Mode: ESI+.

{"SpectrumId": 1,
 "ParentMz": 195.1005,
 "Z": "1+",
 "data": [[55.055, 138, "C4H7+ loss of C7H8O3"], [56.965, 131], [58.066, 222], [67.055, 119, "C5H7+ loss of C6H8O3"], [79.054, 264, "C6H7+ loss of C5H8O3"], [81.070, 166, "C6H9+ loss of C5H6O3"], [91.054, 149, "C7H7+ loss of C4H8O3"], [93.070, 344, "C7H9+ loss of C4H6O3"], [95.049, 167, "C6H7O+ loss of C5H8O2"], [107.049, 633, "C7H7O+ loss of C4H8O2"], [111.044, 912, "C6H7O2+ loss of C5H8O"], [121.065, 154, "C8H9O+ loss of C3H6O2"], [125.060, 570, "C7H9O2+ loss of C4H6O"], [130.028, 133], [131.086, 223, "C10H11+ loss of CH2O2 + H2O"], [135.044, 895, "C8H7O2+ loss of C3H8O"], [135.080, 188, "C9H11O+ loss of C2H4O2"], [136.047, 123], [137.060, 139, "C8H9O2+ loss of C3H6O"], [145.029, 179], [149.060, 260, "C9H9O2+ loss of C2H6O"], [149.096, 327, "C10H13O+ loss of CH2O2"], [153.055, 999, "C8H9O3+ loss of C3H6"], [163.040, 129], [167.070, 286, "C9H11O3+ loss of C2H4"], [177.055, 441], [177.091, 200, "C11H13O2+ loss of H2O"], [195.101, 380, "C11H15O3+ (precursor)"]]}
Call: The ion is C11H15O3+. It comes off at 112 s.

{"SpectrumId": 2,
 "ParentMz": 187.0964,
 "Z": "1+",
 "data": [[67.055, 25], [79.054, 135, "C6H7+ loss of C3H8O4"], [81.070, 251, "C6H9+ loss of C3H6O4"], [93.070, 21], [95.086, 431, "C7H11+ loss of C2H4O4"], [96.089, 32], [105.070, 117, "C8H9+ loss of CH6O4"], [107.086, 23], [123.080, 999, "C8H11O+ loss of CH2O2 + H2O"], [124.084, 101], [141.091, 158, "C8H13O2+ loss of CH2O2"], [151.075, 191, "C9H11O2+ loss of 2 H2O"], [153.091, 23], [169.086, 77, "C9H13O3+ loss of H2O"], [187.096, 78, "C9H15O4+ (precursor)"]]}
Call: The ion is C9H15O4+. It comes off at 119 s.

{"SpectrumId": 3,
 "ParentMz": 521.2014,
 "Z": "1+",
 "data": [[103.054, 117, "C8H7+"], [105.070, 33], [131.049, 999, "C9H7O+"], [132.053, 87], [133.065, 58, "C9H9O+"], [137.060, 51, "C8H9O2+"], [161.060, 194, "C10H9O2+"], [163.075, 311, "C10H11O2+"], [164.079, 31], [187.075, 23]]}
Call: The ion is C26H33O11+. It comes off at 119 s.

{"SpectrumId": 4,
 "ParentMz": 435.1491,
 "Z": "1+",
 "data": [[85.029, 38], [97.028, 28], [111.044, 141, "C6H7O2+"], [121.028, 44, "C7H5O2+"], [135.044, 30], [149.023, 126, "C8H5O3+"], [153.055, 111, "C8H9O3+"], [163.039, 22], [167.034, 55, "C8H7O4+"], [177.055, 57, "C10H9O3+"], [181.050, 999, "C9H9O4+"], [182.053, 105], [191.034, 69, "C10H7O4+"], [205.050, 99, "C11H9O4+"], [211.096, 76, "C11H15O4+"], [223.060, 164, "C11H11O5+"], [224.063, 23], [251.089, 28]]}
Call: Likely formula C18H26O12 ([M+H]+, ion C18H27O12+). Class: Prenol lipids. It comes off at 113 s.
Ranked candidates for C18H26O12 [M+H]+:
  COC(=O)CC1C(C(=O)OC)=COC(OC2OC(CO)C(O)C(O)C2O)C1=CCO: 0.24
  other: 0.76

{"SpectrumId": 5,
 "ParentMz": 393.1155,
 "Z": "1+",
 "data": [[140.069, 7], [149.024, 18, "C8H5O3+"], [150.027, 8], [185.042, 148, "C6H10NaO5+"], [186.045, 11], [209.079, 7, "C9H14NaO4+ loss of C8H8O5"], [230.055, 22, "C11H11NaO4+•"], [231.063, 131, "C11H12NaO4+ loss of C6H10O5"], [232.067, 20], [393.116, 999, "C17H22NaO9+ (precursor)"]]}
Call: Likely formula C17H22O9 ([M+Na]+, ion C17H22NaO9+). Class: Organooxygen compounds. It comes off at 120 s.

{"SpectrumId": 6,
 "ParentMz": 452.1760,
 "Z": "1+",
 "data": [[85.029, 21], [111.044, 114, "C6H7O2+"], [121.028, 23], [135.044, 22], [149.023, 90, "C8H5O3+"], [153.055, 88, "C8H9O3+"], [167.034, 36], [177.055, 40], [181.050, 999, "C9H9O4+"], [182.053, 100], [191.034, 71, "C10H7O4+"], [205.050, 151, "C11H9O4+"], [223.060, 275, "C11H11O5+"], [224.064, 38], [255.086, 60, "C12H15O6+ loss of C6H15NO6"]]}
Call: Likely formula C18H26O12 ([M+NH4]+, ion C18H30NO12+). Class: Prenol lipids. It comes off at 113 s.
Ranked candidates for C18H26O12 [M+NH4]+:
  COC(=O)CC1C(C(=O)OC)=COC(OC2OC(CO)C(O)C(O)C2O)C1=CCO: 0.35
  other: 0.65

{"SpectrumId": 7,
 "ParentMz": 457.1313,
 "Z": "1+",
 "data": [[263.052, 127, "C11H12NaO6+ loss of C7H14O6"], [277.068, 30], [279.084, 127, "C12H16NaO6+ loss of C6H10O6"], [295.078, 999, "C12H16NaO7+ loss of C6H10O5"], [296.082, 130], [457.132, 783, "C18H26NaO12+ (precursor)"]]}
Call: Likely formula C18H26O12 ([M+Na]+, ion C18H26NaO12+). Class: Prenol lipids. It comes off at 112 s.
Ranked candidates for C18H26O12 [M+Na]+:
  COC(=O)CC1C(C(=O)OC)=COC(OC2OC(CO)C(O)C(O)C2O)C1=CCO: 0.40
  other: 0.60

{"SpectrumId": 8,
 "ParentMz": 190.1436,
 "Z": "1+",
 "data": [[56.050, 735, "C3H6N+ loss of C6H14O3"], [56.965, 127], [57.034, 135, "C3H5O+ loss of C6H15NO2"], [58.029, 908, "C2H4NO+ loss of C7H16O2"], [70.066, 143, "C4H8N+ loss of C5H12O3"], [71.086, 214, "C5H11+ loss of C4H9NO3"], [72.045, 999, "C3H6NO+ loss of C6H14O2"], [74.060, 278, "C3H8NO+ loss of C6H12O2"], [84.045, 604, "C4H6NO+ loss of C5H14O2"], [84.081, 640, "C5H10N+ loss of C4H10O3"], [85.029, 253, "C4H5O2+ loss of C5H15NO"], [93.070, 130, "C7H9+ loss of C2H11NO3"], [95.086, 226, "C7H11+ loss of C2H9NO3"], [102.055, 205, "C4H8NO2+ loss of C5H12O"], [103.054, 127, "C8H7+ loss of CH13NO3"], [107.086, 116, "C8H11+ loss of CH9NO3"], [116.966, 249], [117.070, 167], [128.107, 243, "C7H14NO+ loss of C2H6O2"], [129.070, 134], [129.115, 379], [131.049, 240], [131.086, 191], [139.982, 475], [145.065, 154], [163.075, 332], [167.977, 861], [190.144, 254, "C9H20NO3+ (precursor)"]]}
Call: Likely formula C9H19NO3 ([M+H]+, ion C9H20NO3+). It comes off at 115 s.

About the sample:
Organism: Mus musculus
Acquired on: Q Exactive
Study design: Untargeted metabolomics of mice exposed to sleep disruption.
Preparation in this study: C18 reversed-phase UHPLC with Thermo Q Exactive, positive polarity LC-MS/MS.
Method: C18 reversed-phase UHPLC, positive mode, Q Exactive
Treatment: sleep disruption (group not specified)
Strain: C57BL/6N
Dataset: ONR MouseStudy
Tags: Sleep disruption
Accession: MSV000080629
